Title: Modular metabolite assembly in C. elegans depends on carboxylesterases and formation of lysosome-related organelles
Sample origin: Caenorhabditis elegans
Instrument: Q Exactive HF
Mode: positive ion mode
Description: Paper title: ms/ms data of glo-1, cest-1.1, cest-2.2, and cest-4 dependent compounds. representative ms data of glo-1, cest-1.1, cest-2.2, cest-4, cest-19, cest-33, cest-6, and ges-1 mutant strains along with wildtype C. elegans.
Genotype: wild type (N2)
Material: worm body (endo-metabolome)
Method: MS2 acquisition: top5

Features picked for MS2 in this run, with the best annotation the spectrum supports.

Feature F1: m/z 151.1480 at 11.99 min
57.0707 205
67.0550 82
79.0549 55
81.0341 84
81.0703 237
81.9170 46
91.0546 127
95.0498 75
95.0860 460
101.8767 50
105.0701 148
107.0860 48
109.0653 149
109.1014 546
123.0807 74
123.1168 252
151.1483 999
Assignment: The ion is C11H19+. Estimated probability 1.00.
Assigned peaks: 151.1483 C11H19+ (precursor) | 123.1168 C9H15+ | 109.1014 C8H13+ | 107.0860 C8H11+ | 95.0860 C7H11+ | 81.0703 C6H9+ | 79.0549 C6H7+ | 67.0550 C5H7+ | 57.0707 C4H9+

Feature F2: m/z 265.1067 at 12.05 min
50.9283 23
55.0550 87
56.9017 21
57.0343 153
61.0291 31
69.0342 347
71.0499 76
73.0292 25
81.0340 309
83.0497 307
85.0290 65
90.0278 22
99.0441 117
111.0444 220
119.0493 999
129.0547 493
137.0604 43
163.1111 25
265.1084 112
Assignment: The ion is C14H17O5+. Estimated probability 1.00.
Assigned peaks: 265.1084 C14H17O5+ (precursor) | 137.0604 C8H9O2+ | 129.0547 C6H9O3+ | 119.0493 C8H7O+ | 111.0444 C6H7O2+ | 99.0441 C5H7O2+ | 85.0290 C4H5O2+ | 83.0497 C5H7O+ | 81.0340 C5H5O+ | 71.0499 C4H7O+ | 69.0342 C4H5O+ | 57.0343 C3H5O+ | 55.0550 C4H7+

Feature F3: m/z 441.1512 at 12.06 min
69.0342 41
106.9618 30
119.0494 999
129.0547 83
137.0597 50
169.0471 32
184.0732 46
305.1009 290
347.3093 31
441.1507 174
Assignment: C22H26NaO8+; most likely C22H26O8 as [M+Na]+. No structure assigned. Likely class: Benzene and substituted derivatives. Estimated probability 0.96.
Assigned peaks: 441.1507 C22H26NaO8+ (precursor) | 305.1009 C14H18NaO6+ | 137.0597 C8H9O2+ | 129.0547 C6H9O3+ | 119.0494 C8H7O+ | 69.0342 C4H5O+

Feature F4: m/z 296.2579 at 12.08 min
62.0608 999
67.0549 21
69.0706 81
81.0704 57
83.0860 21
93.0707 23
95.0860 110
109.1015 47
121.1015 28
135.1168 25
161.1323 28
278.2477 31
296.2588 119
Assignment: Fragments are those of a N-acylethanolamine. Mass fits NAE 16:2, C18H33NO2, as [M+H]+. The chain is known only by its carbons and double bonds.
Assigned peaks: 296.2588 C18H34NO2+ (precursor) | 109.1015 C8H13+ | 95.0860 C7H11+ | 81.0704 C6H9+ | 69.0706 C5H9+ | 62.0608 C2H8NO+

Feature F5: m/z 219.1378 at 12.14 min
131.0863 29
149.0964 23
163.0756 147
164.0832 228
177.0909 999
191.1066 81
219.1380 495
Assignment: The ion is C14H19O2+. Estimated probability 0.99.
Ranked candidates for C14H18O2 [M+H]+: 0.12 2,2,7,7-tetramethyl-3,6-dihydrofuro[3,2-g][1]benzofuran, CC1(C)Cc2ccc3c(c2O1)OC(C)(C)C3 | 0.05 3,8-dimethyl-2,3,4,7,8,9-hexahydropyrano[2,3-g]chromene, CC1COc2cc3c(cc2C1)OCC(C)C3 | 0.04 2,2-dimethyl-7-(2-methylprop-2-enoxy)-3H-1-benzofuran, C=C(C)COc1cccc2c1OC(C)(C)C2 | 0.79 not listed
Assigned peaks: 219.1380 C14H19O2+ (precursor) | 191.1066 C12H15O2+ | 177.0909 C11H13O2+ | 164.0832 C10H12O2+• | 163.0756 C10H11O2+

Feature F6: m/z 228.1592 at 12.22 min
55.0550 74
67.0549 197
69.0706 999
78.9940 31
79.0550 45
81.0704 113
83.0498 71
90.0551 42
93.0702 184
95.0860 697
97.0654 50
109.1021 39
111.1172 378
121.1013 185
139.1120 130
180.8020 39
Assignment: The ion is C12H22NO3+. Estimated probability 1.00.
Assigned peaks: 139.1120 C9H15O+ | 121.1013 C9H13+ | 111.1172 C8H15+ | 97.0654 C6H9O+ | 95.0860 C7H11+ | 93.0702 C7H9+ | 90.0551 C3H8NO2+ | 83.0498 C5H7O+ | 81.0704 C6H9+ | 79.0550 C6H7+ | 69.0706 C5H9+ | 67.0549 C5H7+ | 55.0550 C4H7+

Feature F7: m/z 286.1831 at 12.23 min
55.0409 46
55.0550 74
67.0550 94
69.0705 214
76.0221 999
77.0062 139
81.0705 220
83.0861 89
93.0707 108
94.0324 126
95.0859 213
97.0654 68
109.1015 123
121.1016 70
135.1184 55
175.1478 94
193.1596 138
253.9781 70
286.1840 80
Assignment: The ion is C15H28NO2S+. Estimated probability 0.98.
Assigned peaks: 286.1840 C15H28NO2S+ (precursor) | 193.1596 C13H21O+ | 175.1478 C13H19+ | 121.1016 C9H13+ | 109.1015 C8H13+ | 97.0654 C6H9O+ | 95.0859 C7H11+ | 94.0324 C2H8NOS+ | 93.0707 C7H9+ | 83.0861 C6H11+ | 81.0705 C6H9+ | 77.0062 C2H5OS+ | 76.0221 C2H6NS+ | 69.0705 C5H9+ | 67.0550 C5H7+ | 55.0550 C4H7+

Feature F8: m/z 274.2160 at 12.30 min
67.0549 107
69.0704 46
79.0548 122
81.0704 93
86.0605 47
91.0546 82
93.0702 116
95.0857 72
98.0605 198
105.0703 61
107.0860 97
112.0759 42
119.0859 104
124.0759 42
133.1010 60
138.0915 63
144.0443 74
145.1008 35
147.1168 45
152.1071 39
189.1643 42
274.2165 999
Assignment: The ion is C18H28NO+. Estimated probability 0.91.
Assigned peaks: 274.2165 C18H28NO+ (precursor) | 189.1643 C14H21+ | 152.1071 C9H14NO+ | 147.1168 C11H15+ | 145.1008 C11H13+ | 138.0915 C8H12NO+ | 133.1010 C10H13+ | 124.0759 C7H10NO+ | 119.0859 C9H11+ | 112.0759 C6H10NO+ | 107.0860 C8H11+ | 105.0703 C8H9+ | 98.0605 C5H8NO+ | 95.0857 C7H11+ | 93.0702 C7H9+ | 91.0546 C7H7+ | 86.0605 C4H8NO+ | 81.0704 C6H9+ | 79.0548 C6H7+ | 69.0704 C5H9+ | 67.0549 C5H7+
